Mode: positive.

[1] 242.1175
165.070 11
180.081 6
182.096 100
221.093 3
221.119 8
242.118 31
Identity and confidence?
Likely formula C15H15NO2 ([M+H]+, ion C15H16NO2+). Confidence 0.97. Retention 3.8 min.
Peak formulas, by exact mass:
  242.118: C15H16NO2+ (precursor)
  182.096: C13H12N+ (C2H4O2 lost)
  180.081: C13H10N+ (C2H6O2 lost)
  165.070: C13H9+ (C2H7NO2 lost)

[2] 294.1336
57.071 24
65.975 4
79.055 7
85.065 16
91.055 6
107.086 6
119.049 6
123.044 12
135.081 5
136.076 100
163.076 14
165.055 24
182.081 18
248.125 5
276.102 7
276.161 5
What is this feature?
Likely formula C15H19NO5 ([M+H]+, ion C15H20NO5+). Likely class: Carboxylic acids and derivatives. Confidence 0.97. Retention 3.6 min.
Peak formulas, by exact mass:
  182.081: C9H12NO3+
  165.055: C9H9O3+
  163.076: C10H11O2+
  136.076: C8H10NO+
  135.081: C9H11O+
  123.044: C7H7O2+
  119.049: C8H7O+
  107.086: C8H11+
  91.055: C7H7+
  85.065: C5H9O+
  79.055: C6H7+
  57.071: C4H9+

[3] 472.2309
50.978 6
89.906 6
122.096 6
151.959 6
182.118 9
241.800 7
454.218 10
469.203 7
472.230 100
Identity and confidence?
Not annotated. Retention 3.6 min.

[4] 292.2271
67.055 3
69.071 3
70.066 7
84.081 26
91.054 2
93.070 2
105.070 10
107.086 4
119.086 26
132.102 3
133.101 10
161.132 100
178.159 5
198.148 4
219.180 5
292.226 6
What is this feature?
Ion formula C18H30NO2+; adduct and structure open. Confidence 0.99. Retention 3.7 min.
Peak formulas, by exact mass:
  292.226: C18H30NO2+ (precursor)
  178.159: C12H20N+
  161.132: C12H17+
  133.101: C10H13+
  119.086: C9H11+
  105.070: C8H9+
  84.081: C5H10N+
  70.066: C4H8N+

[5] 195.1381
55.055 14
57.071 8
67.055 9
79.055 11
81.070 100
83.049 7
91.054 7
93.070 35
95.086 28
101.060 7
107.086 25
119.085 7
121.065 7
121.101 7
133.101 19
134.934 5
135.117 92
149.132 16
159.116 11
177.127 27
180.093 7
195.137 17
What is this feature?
Ion formula C12H19O2+; adduct and structure open. Confidence 1.00. Retention 3.6 min.
Peak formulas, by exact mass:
  195.137: C12H19O2+ (precursor)
  177.127: C12H17O+ (H2O lost)
  159.116: C12H15+ (2 H2O lost)
  149.132: C11H17+ (CH2O2 lost)
  135.117: C10H15+ (C2H4O2 lost)
  133.101: C10H13+ (C2H6O2 lost)
  121.101: C9H13+ (C3H6O2 lost)
  121.065: C8H9O+ (C4H10O lost)
  119.085: C9H11+ (C3H8O2 lost)
  107.086: C8H11+ (C4H8O2 lost)
  101.060: C5H9O2+ (C7H10 lost)
  95.086: C7H11+
  93.070: C7H9+
  91.054: C7H7+
  83.049: C5H7O+
  81.070: C6H9+
  79.055: C6H7+
  67.055: C5H7+
  57.071: C4H9+
  55.055: C4H7+

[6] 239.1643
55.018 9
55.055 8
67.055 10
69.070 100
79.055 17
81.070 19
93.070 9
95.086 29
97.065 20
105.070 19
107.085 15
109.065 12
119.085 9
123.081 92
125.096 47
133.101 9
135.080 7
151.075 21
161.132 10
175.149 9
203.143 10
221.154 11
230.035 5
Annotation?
Ion formula C14H23O3+; adduct and structure open. Confidence 1.00. Retention 3.6 min.
Peak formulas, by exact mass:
  221.154: C14H21O2+ (H2O lost)
  203.143: C14H19O+ (2 H2O lost)
  175.149: C13H19+ (CH2O2 + H2O lost)
  161.132: C12H17+ (C2H6O3 lost)
  151.075: C9H11O2+ (C5H12O lost)
  135.080: C9H11O+
  133.101: C10H13+
  125.096: C8H13O+
  123.081: C8H11O+
  119.085: C9H11+
  109.065: C7H9O+
  107.085: C8H11+
  105.070: C8H9+
  97.065: C6H9O+
  95.086: C7H11+
  93.070: C7H9+
  81.070: C6H9+
  79.055: C6H7+
  69.070: C5H9+
  67.055: C5H7+
  55.055: C4H7+
  55.018: C3H3O+

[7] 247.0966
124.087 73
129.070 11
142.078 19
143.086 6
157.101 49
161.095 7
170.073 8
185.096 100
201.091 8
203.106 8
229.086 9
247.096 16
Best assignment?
Ion formula C14H15O4+; adduct and structure open. Confidence 1.00. Retention 3.5 min.
Peak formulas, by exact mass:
  247.096: C14H15O4+ (precursor)
  229.086: C14H13O3+ (H2O lost)
  203.106: C13H15O2+ (CO2 lost)
  201.091: C13H13O2+ (CH2O2 lost)
  185.096: C13H13O+ (CH2O3 lost)
  157.101: C12H13+ (C2H2O4 lost)
  143.086: C11H11+
  142.078: C11H10+•
  129.070: C10H9+

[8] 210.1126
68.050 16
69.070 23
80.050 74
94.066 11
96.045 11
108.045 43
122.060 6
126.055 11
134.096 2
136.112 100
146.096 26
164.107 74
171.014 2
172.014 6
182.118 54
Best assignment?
Likely formula C11H15NO3 ([M+H]+, ion C11H16NO3+). Likely class: Carboxylic acids and derivatives. Confidence 1.00. Retention 3.9 min.
Structure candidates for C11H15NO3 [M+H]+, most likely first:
  2-(2-formylpyrrol-1-yl)-4-methylpentanoic acid, CC(C)CC(C(=O)O)n1cccc1C=O (24%)
  2-(2-formylpyrrol-1-yl)-3-methylpentanoic acid, CCC(C)C(C(=O)O)n1cccc1C=O (15%)
  6-(5-formyl-1H-pyrrol-2-yl)hexanoic acid, O=Cc1ccc(CCCCCC(=O)O)[nH]1 (5%)
  other (56%)
Peak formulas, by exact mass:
  182.118: C10H16NO2+ (CO lost)
  164.107: C10H14NO+ (CH2O2 lost)
  146.096: C10H12N+ (CH2O2 + H2O lost)
  136.112: C9H14N+ (C2H2O3 lost)
  126.055: C6H8NO2+ (C5H8O lost)
  122.060: C7H8NO+ (C4H8O2 lost)
  108.045: C6H6NO+
  96.045: C5H6NO+
  94.066: C6H8N+
  80.050: C5H6N+
  69.070: C5H9+
  68.050: C4H6N+

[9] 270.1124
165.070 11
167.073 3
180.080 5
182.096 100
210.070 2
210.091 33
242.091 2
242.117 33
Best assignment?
Likely formula C16H15NO3 ([M+H]+, ion C16H16NO3+). Confidence 0.98. Retention 3.8 min.
Peak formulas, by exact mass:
  242.117: C15H16NO2+ (CO lost)
  210.091: C14H12NO+ (C2H4O2 lost)
  182.096: C13H12N+ (C3H4O3 lost)
  180.080: C13H10N+ (C3H6O3 lost)
  165.070: C13H9+

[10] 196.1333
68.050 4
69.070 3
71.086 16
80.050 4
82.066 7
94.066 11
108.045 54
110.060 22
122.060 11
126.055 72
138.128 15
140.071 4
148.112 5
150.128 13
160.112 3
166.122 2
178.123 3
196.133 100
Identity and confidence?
Ion formula C11H18NO2+; adduct and structure open. Confidence 1.00. Retention 3.7 min.
Peak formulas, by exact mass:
  196.133: C11H18NO2+ (precursor)
  178.123: C11H16NO+ (H2O lost)
  150.128: C10H16N+ (CH2O2 lost)
  148.112: C10H14N+ (CH4O2 lost)
  140.071: C7H10NO2+ (C4H8 lost)
  138.128: C9H16N+ (C2H2O2 lost)
  126.055: C6H8NO2+ (C5H10 lost)
  122.060: C7H8NO+ (C4H10O lost)
  110.060: C6H8NO+ (C5H10O lost)
  108.045: C6H6NO+ (C5H12O lost)
  94.066: C6H8N+
  82.066: C5H8N+
  80.050: C5H6N+
  71.086: C5H11+
  69.070: C5H9+
  68.050: C4H6N+

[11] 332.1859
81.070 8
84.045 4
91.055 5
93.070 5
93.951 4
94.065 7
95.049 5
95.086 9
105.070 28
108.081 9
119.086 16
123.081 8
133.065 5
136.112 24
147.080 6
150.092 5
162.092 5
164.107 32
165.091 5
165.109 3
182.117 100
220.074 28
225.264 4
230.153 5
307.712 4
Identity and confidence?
Ion formula C19H26NO4+; adduct and structure open. Confidence 1.00. Retention 3.8 min.
Peak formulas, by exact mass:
  230.153: C15H20NO+
  220.074: C12H12O4+•
  182.117: C10H16NO2+
  165.091: C10H13O2+
  164.107: C10H14NO+
  162.092: C10H12NO+
  150.092: C9H12NO+
  147.080: C10H11O+
  136.112: C9H14N+
  133.065: C9H9O+
  123.081: C8H11O+
  119.086: C9H11+
  108.081: C7H10N+
  105.070: C8H9+
  95.086: C7H11+
  95.049: C6H7O+
  94.065: C6H8N+
  93.070: C7H9+
  91.055: C7H7+
  84.045: C4H6NO+
  81.070: C6H9+

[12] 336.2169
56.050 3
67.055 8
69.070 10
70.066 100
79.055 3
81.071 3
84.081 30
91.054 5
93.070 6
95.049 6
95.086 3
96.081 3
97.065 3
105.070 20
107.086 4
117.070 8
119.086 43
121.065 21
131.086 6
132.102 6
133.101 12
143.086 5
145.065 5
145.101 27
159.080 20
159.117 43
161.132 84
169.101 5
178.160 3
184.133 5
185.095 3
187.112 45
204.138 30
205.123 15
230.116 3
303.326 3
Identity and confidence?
Ion formula C19H30NO4+; adduct and structure open. Confidence 0.99. Retention 3.7 min.
Peak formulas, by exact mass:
  205.123: C13H17O2+
  204.138: C13H18NO+
  187.112: C13H15O+
  184.133: C10H18NO2+
  169.101: C13H13+
  161.132: C12H17+
  159.117: C12H15+
  159.080: C11H11O+
  145.101: C11H13+
  145.065: C10H9O+
  143.086: C11H11+
  133.101: C10H13+
  132.102: C6H14NO2+
  131.086: C10H11+
  121.065: C8H9O+
  119.086: C9H11+
  117.070: C9H9+
  105.070: C8H9+
  95.049: C6H7O+
  93.070: C7H9+
  91.054: C7H7+
  84.081: C5H10N+
  70.066: C4H8N+
  69.070: C5H9+
  67.055: C5H7+

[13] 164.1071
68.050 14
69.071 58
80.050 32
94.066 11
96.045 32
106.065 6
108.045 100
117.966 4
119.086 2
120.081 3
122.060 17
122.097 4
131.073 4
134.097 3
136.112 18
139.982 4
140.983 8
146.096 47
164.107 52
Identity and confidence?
Ion formula C10H14NO+; adduct and structure open. Possibly formed in the source. Confidence 1.00. Retention 3.9 min.
Peak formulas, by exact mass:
  164.107: C10H14NO+ (precursor)
  146.096: C10H12N+ (H2O lost)
  136.112: C9H14N+ (CO lost)
  122.060: C7H8NO+ (C3H6 lost)
  108.045: C6H6NO+ (C4H8 lost)
  106.065: C7H8N+ (C3H6O lost)
  96.045: C5H6NO+ (C5H8 lost)
  94.066: C6H8N+ (C4H6O lost)
  80.050: C5H6N+ (C5H8O lost)
  69.071: C5H9+ (C5H5NO lost)
  68.050: C4H6N+ (C6H8O lost)

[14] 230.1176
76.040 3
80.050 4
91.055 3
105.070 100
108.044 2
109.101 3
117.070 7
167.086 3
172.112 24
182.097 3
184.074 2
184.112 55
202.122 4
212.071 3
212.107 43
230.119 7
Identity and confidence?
Likely formula C14H15NO2 ([M+H]+, ion C14H16NO2+). Confidence 0.99. Retention 3.9 min.
Structure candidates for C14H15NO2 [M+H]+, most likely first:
  Ganodine, O=Cc1ccc(CO)n1CCc1ccccc1 (30%)
  O=C(CO)c1cccn1CCc1ccccc1 (in silico) (6%)
  other (64%)
Peak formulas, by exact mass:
  230.119: C14H16NO2+ (precursor)
  212.107: C14H14NO+ (H2O lost)
  184.112: C13H14N+ (CH2O2 lost)
  172.112: C12H14N+ (C2H2O2 lost)
  117.070: C9H9+
  105.070: C8H9+

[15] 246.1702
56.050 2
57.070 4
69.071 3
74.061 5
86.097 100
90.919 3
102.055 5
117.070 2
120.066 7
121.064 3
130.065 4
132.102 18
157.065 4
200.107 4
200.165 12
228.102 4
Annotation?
Ion formula C12H24NO4+; adduct and structure open. Likely class: Carboxylic acids and derivatives. Confidence 1.00. Retention 3.6 min.
Peak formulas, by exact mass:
  200.165: C11H22NO2+ (CH2O2 lost)
  132.102: C6H14NO2+
  120.066: C4H10NO3+
  102.055: C4H8NO2+
  86.097: C5H12N+
  74.061: C3H8NO+

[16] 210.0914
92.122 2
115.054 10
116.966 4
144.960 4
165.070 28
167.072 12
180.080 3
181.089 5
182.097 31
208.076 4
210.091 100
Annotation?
Ion formula C14H12NO+; adduct and structure open. Confidence 1.00. Retention 3.8 min.
Peak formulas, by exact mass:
  210.091: C14H12NO+ (precursor)
  182.097: C13H12N+ (CO lost)
  181.089: C13H11N+•
  180.080: C13H10N+ (CH2O lost)
  167.072: C12H9N+•
  165.070: C13H9+ (CH3NO lost)
  115.054: C9H7+ (C5H5NO lost)

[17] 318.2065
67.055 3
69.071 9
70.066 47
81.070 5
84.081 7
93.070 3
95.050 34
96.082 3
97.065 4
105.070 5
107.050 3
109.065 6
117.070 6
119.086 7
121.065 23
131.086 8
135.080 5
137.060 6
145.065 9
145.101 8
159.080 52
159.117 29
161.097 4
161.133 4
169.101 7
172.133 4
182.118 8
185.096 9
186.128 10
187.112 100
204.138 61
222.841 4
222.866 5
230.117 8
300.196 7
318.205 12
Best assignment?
Ion formula C19H28NO3+; adduct and structure open. Confidence 1.00. Retention 3.7 min.
Peak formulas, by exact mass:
  318.205: C19H28NO3+ (precursor)
  300.196: C19H26NO2+ (H2O lost)
  230.117: C14H16NO2+ (C5H12O lost)
  204.138: C13H18NO+
  187.112: C13H15O+
  186.128: C13H16N+
  185.096: C13H13O+
  182.118: C10H16NO2+
  169.101: C13H13+
  161.133: C12H17+
  159.117: C12H15+
  159.080: C11H11O+
  145.101: C11H13+
  145.065: C10H9O+
  137.060: C8H9O2+
  135.080: C9H11O+
  131.086: C10H11+
  121.065: C8H9O+
  119.086: C9H11+
  117.070: C9H9+
  109.065: C7H9O+
  105.070: C8H9+
  97.065: C6H9O+
  95.050: C6H7O+
  84.081: C5H10N+
  81.070: C6H9+
  70.066: C4H8N+
  69.071: C5H9+

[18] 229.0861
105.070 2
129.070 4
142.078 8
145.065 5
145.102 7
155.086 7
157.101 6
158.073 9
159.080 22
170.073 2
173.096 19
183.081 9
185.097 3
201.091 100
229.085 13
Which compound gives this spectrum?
Ion formula C14H13O3+; adduct and structure open. Confidence 1.00. Retention 3.8 min.
Structure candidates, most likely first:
  trioxsalen, Cc1cc2cc3c(C)cc(=O)oc3c(C)c2o1 as [M+H]+ (27%)
  CC12CCCC(C=O)=C1C(=O)OC2c1ccoc1 as [M+H-H2O]+ (8%)
  Cc1c2c(cc3c1C(=O)C(C)(O)C3)COC(=O)C2 as [M+H-H2O]+ (6%)
  Cc1c2c(cc3c1C(=O)C(C)(O)C3)C(=O)OCC2 as [M+H-H2O]+ (4%)
  other (55%)
Peak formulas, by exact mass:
  229.085: C14H13O3+ (precursor)
  201.091: C13H13O2+ (CO lost)
  183.081: C13H11O+ (CH2O2 lost)
  173.096: C12H13O+ (C2O2 lost)
  159.080: C11H11O+ (C3H2O2 lost)
  157.101: C12H13+ (C2O3 lost)
  155.086: C12H11+ (C2H2O3 lost)
  145.102: C11H13+ (C3O3 lost)
  145.065: C10H9O+ (C4H4O2 lost)
  129.070: C10H9+

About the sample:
Organisms in the study include: Botrytis cinerea, Bacillus subtilis
Mass spectrometer: Q Exactive HF
Method: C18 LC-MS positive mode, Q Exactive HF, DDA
Project: Botrytis-Bacillus - Interaction
